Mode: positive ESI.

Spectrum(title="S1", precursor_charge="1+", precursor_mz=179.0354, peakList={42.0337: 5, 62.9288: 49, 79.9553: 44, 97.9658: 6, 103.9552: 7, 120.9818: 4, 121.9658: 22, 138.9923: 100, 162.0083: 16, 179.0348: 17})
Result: No confident match or formula. Elutes at 10.8 min. CE 35.

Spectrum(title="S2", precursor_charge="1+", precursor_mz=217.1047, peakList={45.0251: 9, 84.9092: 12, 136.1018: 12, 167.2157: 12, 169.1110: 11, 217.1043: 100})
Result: No annotation. Elutes at 10.7 min. CE 35.

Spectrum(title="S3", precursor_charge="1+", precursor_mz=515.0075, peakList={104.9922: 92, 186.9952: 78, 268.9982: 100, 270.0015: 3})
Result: No confident match or formula. Elutes at 10.8 min. CE 35.

Spectrum(title="S4", precursor_charge="1+", precursor_mz=225.2076, peakList={44.0493: (11, "C2H6N+"), 70.0649: (32, "C4H8N+"), 82.0648: (5, "C5H8N+"), 96.0805: (100, "C6H10N+"), 113.1070: (5, "C6H13N2+"), 139.1227: (8, "C8H15N2+"), 208.1803: (10, "C12H22N3+"), 225.2067: (5, "precursor")})
Result: Ion C12H25N4+, likely [M+H]+ of C12H24N4; structure open. Elutes at 10.7 min. CE 35.
Ranked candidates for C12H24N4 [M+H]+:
- CC1CC2NC(C)NC3NC(C)CC(N1)C23: 19%
- 5,12-dimethyl-1,4,8,11-tetrazacyclotetradeca-4,11-diene, CC1=NCCNCCC(C)=NCCNCC1: 8%
- CC1CC2NC(C)CC3NC(C)CC(N1)N32: 7%
- not listed: 66%

Spectrum(title="S5", precursor_charge="1+", precursor_mz=106.0862, peakList={42.0337: (33, "C2H4N+"), 44.0494: (51, "C2H6N+"), 45.0334: (57, "C2H5O+"), 70.0649: (100, "C4H8N+"), 76.0039: 6, 81.1105: 6, 88.0755: (81, "C4H10NO+"), 100.1168: 7, 106.0860: (83, "precursor")})
Result: C4H11NO2, seen as [M+H]+. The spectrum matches Diethanolamine, OCCNCCO (MSI level 2). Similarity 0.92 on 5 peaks. Elutes at 10.7 min. CE 35.

Spectrum(title="S6", precursor_charge="1+", precursor_mz=225.2076, peakList={44.0493: (11, "C2H6N+"), 70.0649: (35, "C4H8N+"), 79.0540: (5, "C6H7+"), 82.0650: (5, "C5H8N+"), 96.0805: (100, "C6H10N+"), 101.0082: 3, 113.1070: (6, "C6H13N2+"), 139.1227: (8, "C8H15N2+"), 208.1802: (11, "C12H22N3+"), 225.2072: (5, "precursor")})
Result: Ion C12H25N4+, likely [M+H]+ of C12H24N4; structure open. Elutes at 10.8 min. CE 35.
Ranked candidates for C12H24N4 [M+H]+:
- CC1CC2NC(C)NC3NC(C)CC(N1)C23: 19%
- 5,12-dimethyl-1,4,8,11-tetrazacyclotetradeca-4,11-diene, CC1=NCCNCCC(C)=NCCNCC1: 8%
- CC1CC2NC(C)CC3NC(C)CC(N1)N32: 7%
- not listed: 66%

Spectrum(title="S7", precursor_charge="1+", precursor_mz=81.0447, peakList={40.0180: (100, "C2H2N+"), 50.9066: 36, 54.0336: (86, "C3H4N+"), 60.0745: 32, 62.0885: 61})
Result: Composition C4H5N2+; not identified further. Elutes at 10.8 min. CE 35.

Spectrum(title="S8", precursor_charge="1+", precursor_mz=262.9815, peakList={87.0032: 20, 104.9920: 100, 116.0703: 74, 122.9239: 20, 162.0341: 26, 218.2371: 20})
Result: No confident match or formula. Elutes at 10.8 min. CE 35.

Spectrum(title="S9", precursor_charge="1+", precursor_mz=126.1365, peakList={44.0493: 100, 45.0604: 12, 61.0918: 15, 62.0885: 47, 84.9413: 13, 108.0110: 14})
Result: Unknown. Elutes at 10.7 min. CE 35.

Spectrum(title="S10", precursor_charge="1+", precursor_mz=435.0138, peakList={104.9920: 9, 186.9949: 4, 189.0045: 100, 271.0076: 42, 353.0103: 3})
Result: No annotation. Elutes at 10.8 min. CE 35.

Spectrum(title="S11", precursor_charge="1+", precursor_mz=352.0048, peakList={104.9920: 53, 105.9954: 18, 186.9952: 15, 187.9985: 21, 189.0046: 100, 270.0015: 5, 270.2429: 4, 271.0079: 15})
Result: Unknown. Elutes at 10.8 min. CE 35.

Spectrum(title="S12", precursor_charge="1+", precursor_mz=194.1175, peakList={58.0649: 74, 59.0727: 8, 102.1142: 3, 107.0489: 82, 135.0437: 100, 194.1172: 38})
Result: Unknown. Elutes at 10.8 min. CE 35.

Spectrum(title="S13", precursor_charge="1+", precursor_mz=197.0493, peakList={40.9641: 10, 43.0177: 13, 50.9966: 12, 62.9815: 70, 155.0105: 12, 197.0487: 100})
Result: Unassigned. Elutes at 10.8 min. CE 35.

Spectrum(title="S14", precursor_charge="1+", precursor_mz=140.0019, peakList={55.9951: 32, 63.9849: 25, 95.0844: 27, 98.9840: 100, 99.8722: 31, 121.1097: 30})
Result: Not annotated. Elutes at 10.8 min. CE 35.

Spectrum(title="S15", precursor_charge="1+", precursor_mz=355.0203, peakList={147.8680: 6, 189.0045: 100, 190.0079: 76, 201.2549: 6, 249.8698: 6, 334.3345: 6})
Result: Unassigned. Elutes at 10.7 min. CE 35.

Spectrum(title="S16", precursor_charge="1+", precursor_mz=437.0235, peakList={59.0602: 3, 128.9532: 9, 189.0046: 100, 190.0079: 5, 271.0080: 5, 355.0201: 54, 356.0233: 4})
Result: Unassigned. Elutes at 10.8 min. CE 35.

Spectrum(title="S17", precursor_charge="1+", precursor_mz=118.1226, peakList={58.0649: (10, "C3H8N+"), 74.0597: 3, 86.0961: (100, "C5H12N+"), 100.1117: 4, 101.1195: 3, 118.1223: (18, "precursor")})
Result: Composition C6H16NO+; not identified further. Elutes at 10.8 min. CE 35.

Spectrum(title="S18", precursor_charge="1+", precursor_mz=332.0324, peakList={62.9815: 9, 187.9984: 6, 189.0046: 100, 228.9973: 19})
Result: Unassigned. Elutes at 10.8 min. CE 35.

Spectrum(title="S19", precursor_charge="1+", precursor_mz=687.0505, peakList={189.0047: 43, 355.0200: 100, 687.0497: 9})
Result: Not annotated. Elutes at 10.8 min. CE 35.

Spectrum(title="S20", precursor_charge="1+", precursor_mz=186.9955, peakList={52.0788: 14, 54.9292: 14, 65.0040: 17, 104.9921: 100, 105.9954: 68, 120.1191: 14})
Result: Unassigned. Elutes at 10.8 min. CE 35.

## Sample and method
Organism: Homo sapiens
Acquired on: Thermo Orbitrap Fusion Lumos Tribrid
Run details: health: leukemia, short-term responder to CD19 CAR T therapy; method: HILIC positive mode; material: CAR-T cells; treatment: rapamycin (mTOR inhibitor)
Project: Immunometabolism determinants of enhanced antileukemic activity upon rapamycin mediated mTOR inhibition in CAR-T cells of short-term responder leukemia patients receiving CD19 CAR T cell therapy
